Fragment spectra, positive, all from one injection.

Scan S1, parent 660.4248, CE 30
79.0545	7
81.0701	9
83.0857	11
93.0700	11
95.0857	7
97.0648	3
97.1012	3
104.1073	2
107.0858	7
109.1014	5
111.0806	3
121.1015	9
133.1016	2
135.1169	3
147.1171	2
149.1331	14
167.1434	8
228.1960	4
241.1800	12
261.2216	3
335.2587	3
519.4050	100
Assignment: The ion is C34H63NO9P+. Likely class: Glycerophospholipids. Elutes at 1.7 min.
Peaks: m/z 79.0545 C6H7+ | m/z 81.0701 C6H9+ | m/z 83.0857 C6H11+ | m/z 93.0700 C7H9+ | m/z 95.0857 C7H11+ | m/z 107.0858 C8H11+ | m/z 109.1014 C8H13+ | m/z 149.1331 C11H17+ | m/z 167.1434 C11H19O+ | m/z 241.1800 C14H25O3+ | m/z 519.4050 C32H55O5+

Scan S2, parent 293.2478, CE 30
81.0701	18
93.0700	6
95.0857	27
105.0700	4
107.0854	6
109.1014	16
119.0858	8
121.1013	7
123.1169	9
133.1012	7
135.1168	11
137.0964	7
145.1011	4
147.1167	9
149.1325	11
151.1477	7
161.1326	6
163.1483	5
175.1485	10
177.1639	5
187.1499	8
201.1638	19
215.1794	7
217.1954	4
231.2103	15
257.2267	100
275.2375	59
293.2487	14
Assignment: C19H33O2+; most likely C19H32O2 as [M+H]+. No structure assigned. Elutes at 1.5 min.
Peaks: m/z 81.0701 C6H9+ | m/z 93.0700 C7H9+ | m/z 95.0857 C7H11+ | m/z 107.0854 C8H11+ | m/z 109.1014 C8H13+ | m/z 119.0858 C9H11+ | m/z 123.1169 C9H15+ | m/z 133.1012 C10H13+ | m/z 135.1168 C10H15+ | m/z 137.0964 C9H13O+ | m/z 145.1011 C11H13+ | m/z 147.1167 C11H15+ | m/z 149.1325 C11H17+ | m/z 151.1477 C11H19+ | m/z 161.1326 C12H17+ | m/z 163.1483 C12H19+ | m/z 175.1485 C13H19+ | m/z 177.1639 C13H21+ | m/z 215.1794 C16H23+ | m/z 217.1954 C16H25+ | m/z 231.2103 C17H27+ | m/z 257.2267 C19H29+ | m/z 275.2375 C19H31O+ | m/z 293.2487 C19H33O2+ (precursor)

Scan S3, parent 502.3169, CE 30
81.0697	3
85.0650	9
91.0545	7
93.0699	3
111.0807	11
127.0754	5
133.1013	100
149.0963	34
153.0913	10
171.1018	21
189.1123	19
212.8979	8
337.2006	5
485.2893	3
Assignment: Level 3: C29H40O6 | [M+NH4]+ | CCCc1ccc(C2OC(C(O)CO)C3OC(c4ccc(CCC)cc4)OC(CCC)C3O2)cc1 or isomer. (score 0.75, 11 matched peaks). Elutes at 1.9 min.
Peaks: m/z 85.0650 C5H9O+ | m/z 91.0545 C7H7+ | m/z 133.1013 C10H13+ | m/z 149.0963 C10H13O+ | m/z 153.0913 C9H13O2+ | m/z 171.1018 C9H15O3+ | m/z 189.1123 C9H17O4+ | m/z 485.2893 C29H41O6+

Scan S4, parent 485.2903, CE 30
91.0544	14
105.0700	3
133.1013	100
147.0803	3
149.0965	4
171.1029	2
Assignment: Level 3: C29H40O6 | [M+H]+ | CCCc1ccc(C2OC(C(O)CO)C3OC(c4ccc(CCC)cc4)OC(CCC)C3O2)cc1 or isomer. Elutes at 1.3 min.
Peaks: m/z 91.0544 C7H7+ | m/z 105.0700 C8H9+ | m/z 133.1013 C10H13+ | m/z 147.0803 C10H11O+ | m/z 149.0965 C10H13O+

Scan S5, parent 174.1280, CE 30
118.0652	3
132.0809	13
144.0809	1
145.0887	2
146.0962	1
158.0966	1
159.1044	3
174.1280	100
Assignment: 2,2,4-Trimethyl-1,2-dihydroquinoline, C12H15N, [M+H]+, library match (level 2). SMILES c1cccc2c1C(C)=CC(C)(C)N2. (Quinolines and derivatives). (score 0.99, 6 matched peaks). Elutes at 1.7 min.
Peaks: m/z 118.0652 C8H8N+ | m/z 132.0809 C9H10N+ | m/z 144.0809 C10H10N+ | m/z 145.0887 C10H11N+• | m/z 158.0966 C11H12N+ | m/z 159.1044 C11H13N+• | m/z 174.1280 C12H16N+ (precursor)

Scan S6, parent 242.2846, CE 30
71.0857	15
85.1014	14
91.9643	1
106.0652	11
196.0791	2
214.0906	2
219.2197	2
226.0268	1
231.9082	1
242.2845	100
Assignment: The ion is C16H36N+. Likely class: Organonitrogen compounds. Elutes at 1.6 min.
Peaks: m/z 71.0857 C5H11+ | m/z 85.1014 C6H13+ | m/z 242.2845 C16H36N+ (precursor)

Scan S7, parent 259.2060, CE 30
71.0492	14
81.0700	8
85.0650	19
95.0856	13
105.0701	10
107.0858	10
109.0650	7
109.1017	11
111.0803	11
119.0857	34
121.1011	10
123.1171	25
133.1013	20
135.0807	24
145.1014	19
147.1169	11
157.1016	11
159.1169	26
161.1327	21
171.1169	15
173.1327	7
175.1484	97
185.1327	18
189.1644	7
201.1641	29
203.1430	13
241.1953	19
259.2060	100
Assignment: The ion is C18H27O+. Likely class: Prenol lipids. Elutes at 2.0 min.
Peaks: m/z 71.0492 C4H7O+ | m/z 81.0700 C6H9+ | m/z 85.0650 C5H9O+ | m/z 95.0856 C7H11+ | m/z 105.0701 C8H9+ | m/z 107.0858 C8H11+ | m/z 109.0650 C7H9O+ | m/z 109.1017 C8H13+ | m/z 111.0803 C7H11O+ | m/z 119.0857 C9H11+ | m/z 123.1171 C9H15+ | m/z 133.1013 C10H13+ | m/z 135.0807 C9H11O+ | m/z 145.1014 C11H13+ | m/z 147.1169 C11H15+ | m/z 157.1016 C12H13+ | m/z 159.1169 C12H15+ | m/z 161.1327 C12H17+ | m/z 171.1169 C13H15+ | m/z 173.1327 C13H17+ | m/z 175.1484 C13H19+ | m/z 185.1327 C14H17+ | m/z 189.1644 C14H21+ | m/z 201.1641 C15H21+ | m/z 203.1430 C14H19O+ | m/z 241.1953 C18H25+ | m/z 259.2060 C18H27O+ (precursor)

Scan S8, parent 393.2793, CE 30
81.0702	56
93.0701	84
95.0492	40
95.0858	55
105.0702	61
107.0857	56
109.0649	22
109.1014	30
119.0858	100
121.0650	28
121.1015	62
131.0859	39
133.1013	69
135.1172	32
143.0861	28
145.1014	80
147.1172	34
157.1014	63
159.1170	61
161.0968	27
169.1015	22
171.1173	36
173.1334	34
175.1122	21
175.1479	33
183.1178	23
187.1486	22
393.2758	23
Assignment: C27H37O2+; most likely C27H36O2 as [M+H]+. No structure assigned. Elutes at 1.7 min.
Chance of each structure for C27H36O2 [M+H]+: 3-hydroxy-10'-apo-alpha-carotenal, CC(C=CC=O)=CC=CC=C(C)C=CC=C(C)C=CC1C(C)=CC(O)CC1(C)C: 0.37 | other: 0.63
Peaks: m/z 81.0702 C6H9+ | m/z 93.0701 C7H9+ | m/z 95.0492 C6H7O+ | m/z 95.0858 C7H11+ | m/z 105.0702 C8H9+ | m/z 107.0857 C8H11+ | m/z 109.0649 C7H9O+ | m/z 109.1014 C8H13+ | m/z 119.0858 C9H11+ | m/z 121.0650 C8H9O+ | m/z 131.0859 C10H11+ | m/z 133.1013 C10H13+ | m/z 135.1172 C10H15+ | m/z 143.0861 C11H11+ | m/z 145.1014 C11H13+ | m/z 147.1172 C11H15+ | m/z 157.1014 C12H13+ | m/z 159.1170 C12H15+ | m/z 161.0968 C11H13O+ | m/z 169.1015 C13H13+ | m/z 171.1173 C13H15+ | m/z 173.1334 C13H17+ | m/z 175.1122 C12H15O+ | m/z 175.1479 C13H19+ | m/z 183.1178 C14H15+ | m/z 187.1486 C14H19+ | m/z 393.2758 C27H37O2+ (precursor)

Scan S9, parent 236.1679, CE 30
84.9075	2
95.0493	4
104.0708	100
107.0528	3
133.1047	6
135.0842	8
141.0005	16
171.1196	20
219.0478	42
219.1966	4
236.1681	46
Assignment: No confident match or formula. Elutes at 1.8 min.

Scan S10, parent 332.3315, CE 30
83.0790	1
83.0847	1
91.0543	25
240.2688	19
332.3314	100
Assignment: [M]+ of C23H42N: Benzyl-dimethyl-tetradecylammonium, CCCCCCCCCCCCCC[N+](C)(C)Cc1ccccc1, or an isomer much like it. Likely class: Benzene and substituted derivatives. Elutes at 1.4 min.
Chance of each structure for C23H42N [M]+: Benzyl-dimethyl-tetradecylammonium, CCCCCCCCCCCCCC[N+](C)(C)Cc1ccccc1: 0.97 | other: 0.03
Peaks: m/z 91.0543 C7H7+ | m/z 240.2688 C16H34N+ | m/z 332.3314 C23H42N+ (precursor)

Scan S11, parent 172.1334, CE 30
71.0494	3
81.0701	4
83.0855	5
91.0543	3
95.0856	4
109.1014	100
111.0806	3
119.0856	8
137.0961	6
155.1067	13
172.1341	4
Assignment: C9H18NO2+; most likely C9H14O2 as [M+NH4]+. No structure assigned. Elutes at 1.6 min.
Peaks: m/z 83.0855 C6H11+ | m/z 95.0856 C7H11+ | m/z 109.1014 C8H13+ | m/z 119.0856 C9H11+ | m/z 137.0961 C9H13O+ | m/z 155.1067 C9H15O2+ | m/z 172.1341 C9H18NO2+ (precursor)

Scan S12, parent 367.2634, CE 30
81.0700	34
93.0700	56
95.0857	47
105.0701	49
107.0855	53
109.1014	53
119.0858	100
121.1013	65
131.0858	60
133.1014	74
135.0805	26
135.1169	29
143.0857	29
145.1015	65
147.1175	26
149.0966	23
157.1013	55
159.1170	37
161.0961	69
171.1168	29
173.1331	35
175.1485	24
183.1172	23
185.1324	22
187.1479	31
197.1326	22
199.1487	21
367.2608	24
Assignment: The ion is C25H35O2+. Likely class: Prenol lipids. Elutes at 1.5 min.
Chance of each structure: CC(C=O)=CC=CC=C(C)C=CC=C(C)C=CC1C(C)=CC(O)CC1(C)C as [M+H]+: 0.19 | CC(C=O)=CC=CC=C(C)C=CC=C(C)C=CC1(O)C(C)(C)CCCC1(C)O as [M+H-H2O]+: 0.08 | other: 0.73
Peaks: m/z 81.0700 C6H9+ | m/z 93.0700 C7H9+ | m/z 95.0857 C7H11+ | m/z 105.0701 C8H9+ | m/z 107.0855 C8H11+ | m/z 109.1014 C8H13+ | m/z 119.0858 C9H11+ | m/z 131.0858 C10H11+ | m/z 133.1014 C10H13+ | m/z 135.0805 C9H11O+ | m/z 135.1169 C10H15+ | m/z 143.0857 C11H11+ | m/z 145.1015 C11H13+ | m/z 147.1175 C11H15+ | m/z 149.0966 C10H13O+ | m/z 157.1013 C12H13+ | m/z 159.1170 C12H15+ | m/z 161.0961 C11H13O+ | m/z 171.1168 C13H15+ | m/z 173.1331 C13H17+ | m/z 175.1485 C13H19+ | m/z 183.1172 C14H15+ | m/z 185.1324 C14H17+ | m/z 187.1479 C14H19+ | m/z 197.1326 C15H17+ | m/z 199.1487 C15H19+ | m/z 367.2608 C25H35O2+ (precursor)

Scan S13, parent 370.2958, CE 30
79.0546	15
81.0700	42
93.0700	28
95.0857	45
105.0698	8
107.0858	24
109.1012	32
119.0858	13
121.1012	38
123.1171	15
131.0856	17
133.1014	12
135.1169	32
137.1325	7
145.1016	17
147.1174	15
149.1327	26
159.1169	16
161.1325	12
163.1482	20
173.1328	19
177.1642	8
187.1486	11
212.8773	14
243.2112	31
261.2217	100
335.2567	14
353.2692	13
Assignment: Level 3: C21H36O4 | [M+NH4]+ | MG 18:3 or isomer. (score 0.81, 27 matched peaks). Elutes at 1.7 min.
Peaks: m/z 79.0546 C6H7+ | m/z 81.0700 C6H9+ | m/z 93.0700 C7H9+ | m/z 95.0857 C7H11+ | m/z 105.0698 C8H9+ | m/z 107.0858 C8H11+ | m/z 109.1012 C8H13+ | m/z 119.0858 C9H11+ | m/z 123.1171 C9H15+ | m/z 131.0856 C10H11+ | m/z 133.1014 C10H13+ | m/z 135.1169 C10H15+ | m/z 145.1016 C11H13+ | m/z 147.1174 C11H15+ | m/z 149.1327 C11H17+ | m/z 159.1169 C12H15+ | m/z 161.1325 C12H17+ | m/z 163.1482 C12H19+ | m/z 173.1328 C13H17+ | m/z 243.2112 C18H27+ | m/z 261.2217 C18H29O+

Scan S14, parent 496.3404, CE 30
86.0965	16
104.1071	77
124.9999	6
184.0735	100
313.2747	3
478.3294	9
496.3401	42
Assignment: lysophosphatidylcholine; LPC 16:0; C24H50NO7P; [M+H]+. Elutes at 1.4 min.
Peaks: m/z 86.0965 C5H12N+ | m/z 104.1071 C5H14NO+ | m/z 124.9999 C2H6O4P+ | m/z 184.0735 C5H15NO4P+ | m/z 478.3294 C24H49NO6P+ | m/z 496.3401 C24H51NO7P+ (precursor)

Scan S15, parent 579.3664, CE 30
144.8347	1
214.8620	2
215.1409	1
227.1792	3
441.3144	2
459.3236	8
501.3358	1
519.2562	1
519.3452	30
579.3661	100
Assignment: C34H52NaO6+; most likely C34H52O6 as [M+Na]+. No structure assigned. Elutes at 2.0 min.
Chance of each structure for C34H52O6 [M+Na]+: CC(=O)OC1C=C2C(CCC(OC(C)=O)C2(C)C)C2(C=O)CCC3(C)C(C(C)CC=CC(C)(C)O)CCC3(C)C12: 0.22 | other: 0.78
Peaks: m/z 227.1792 C17H23+ | m/z 441.3144 C30H42NaO+ | m/z 459.3236 C30H44NaO2+ | m/z 519.3452 C32H48NaO4+ | m/z 579.3661 C34H52NaO6+ (precursor)

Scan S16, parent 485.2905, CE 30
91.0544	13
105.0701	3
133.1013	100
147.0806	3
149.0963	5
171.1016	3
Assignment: [M+H]+ of C29H40O6; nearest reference CCCc1ccc(C2OC(C(O)CO)C3OC(c4ccc(CCC)cc4)OC(CCC)C3O2)cc1, or a close isomer. (Benzenoids / Benzene and substituted derivatives). Elutes at 1.9 min.
Peaks: m/z 91.0544 C7H7+ | m/z 105.0701 C8H9+ | m/z 133.1013 C10H13+ | m/z 147.0806 C10H11O+ | m/z 149.0963 C10H13O+

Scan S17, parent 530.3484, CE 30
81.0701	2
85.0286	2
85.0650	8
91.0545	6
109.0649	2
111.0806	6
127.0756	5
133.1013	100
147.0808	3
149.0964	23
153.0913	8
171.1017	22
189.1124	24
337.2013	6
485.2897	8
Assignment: The ion is C31H48NO6+. Likely class: Benzene and substituted derivatives. Elutes at 1.9 min.
Peaks: m/z 85.0650 C5H9O+ | m/z 91.0545 C7H7+ | m/z 111.0806 C7H11O+ | m/z 127.0756 C7H11O2+ | m/z 133.1013 C10H13+ | m/z 149.0964 C10H13O+ | m/z 153.0913 C9H13O2+ | m/z 171.1017 C9H15O3+ | m/z 189.1124 C9H17O4+ | m/z 337.2013 C19H29O5+ | m/z 485.2897 C29H41O6+

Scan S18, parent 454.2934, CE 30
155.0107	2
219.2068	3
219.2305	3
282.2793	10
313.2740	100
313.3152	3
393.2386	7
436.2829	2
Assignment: LPE 16:0, C21H44NO7P, [M+H]+; lysophosphatidylethanolamine by its class-specific fragments. Elutes at 1.4 min.
Peaks: m/z 282.2793 C18H36NO+ | m/z 313.2740 C19H37O3+

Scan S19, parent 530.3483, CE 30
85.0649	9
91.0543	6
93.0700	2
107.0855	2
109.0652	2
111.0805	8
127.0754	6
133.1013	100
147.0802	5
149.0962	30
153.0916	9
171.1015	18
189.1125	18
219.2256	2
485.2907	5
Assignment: The ion is C31H48NO6+. Likely class: Benzene and substituted derivatives. Elutes at 1.3 min.
Peaks: m/z 85.0649 C5H9O+ | m/z 91.0543 C7H7+ | m/z 111.0805 C7H11O+ | m/z 127.0754 C7H11O2+ | m/z 133.1013 C10H13+ | m/z 147.0802 C10H11O+ | m/z 149.0962 C10H13O+ | m/z 153.0916 C9H13O2+ | m/z 171.1015 C9H15O3+ | m/z 189.1125 C9H17O4+ | m/z 485.2907 C29H41O6+

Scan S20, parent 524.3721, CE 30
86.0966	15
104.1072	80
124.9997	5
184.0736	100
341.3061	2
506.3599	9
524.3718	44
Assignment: [M+H]+ of LPC 18:0, C26H54NO7P (rule-based lipid annotation). Elutes at 2.1 min.
Peaks: m/z 86.0966 C5H12N+ | m/z 104.1072 C5H14NO+ | m/z 124.9997 C2H6O4P+ | m/z 184.0736 C5H15NO4P+ | m/z 506.3599 C26H53NO6P+ | m/z 524.3718 C26H55NO7P+ (precursor)

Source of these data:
Species: Arabidopsis thaliana
Instrument: Thermo Q Exactive HF hybrid Orbitrap
Material: plant tissue
Method: lipidomics, CSH C18, positive mode
Project: Arabidopsis Nit1 knockout metabolomics
Accession: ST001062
